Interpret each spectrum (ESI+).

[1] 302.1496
major:
285.123 [C16H17N2O3+ (NH3 lost)], 170.060 [C11H8NO+], 159.092 [C10H11N2+], 144.081 [C10H10N+], 132.081 [C9H10N+], 116.071, 114.055, 70.065
minor:
79.987, 77.039
Interpretation: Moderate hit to trp-pro, NC(Cc1c[nH]c2ccccc12)C(=O)N1CCCC1C(=O)O; C16H19N3O3 as [M+H]+. The formula is firmer than the structure. Class: Carboxylic acids and derivatives. Observed at 151 s.

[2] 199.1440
major:
171.149 [C9H19N2O+ (CO lost)], 74.097 [C4H12N+], 72.081 [C4H10N+]
minor:
177.043, 176.981, 173.083, 149.083, 133.990, 100.076 [C5H10NO+ (C5H9NO lost)], 86.096 [C5H12N+], 55.055
Interpretation: Composition C10H19N2O2+; not identified further. Observed at 153 s.
Chance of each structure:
- 3,6-Diisopropylpiperazine-2,5-dione, CC(C)C1NC(=O)C(C(C)C)NC1=O as [M+H]+ (18%)
- 3-propan-2-yl-6-propylpiperazine-2,5-dione, CCCC1NC(=O)C(C(C)C)NC1=O as [M+H]+ (4%)
- Valylvaline, CC(C)C(N)C(=O)NC(C(=O)O)C(C)C as [M+H-H2O]+ (4%)
- none of these (74%)

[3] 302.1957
major:
302.196 [precursor], 266.176 [C15H24NO3+ (2 H2O lost)], 140.070 [C7H10NO2+], 112.076 [C6H10NO+], 86.097 [C5H12N+]
minor:
184.133 [C10H18NO2+], 84.081 [C5H10N+]
Interpretation: Tentative composition C15H28NO5+. Observed at 158 s.

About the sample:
Species: Rattus
Acquired on: Q Exactive
Preparation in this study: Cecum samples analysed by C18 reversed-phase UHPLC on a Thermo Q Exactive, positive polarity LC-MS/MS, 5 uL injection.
Material: cecum
Method: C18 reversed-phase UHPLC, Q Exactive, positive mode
Dataset: SEED - Rat Cecum
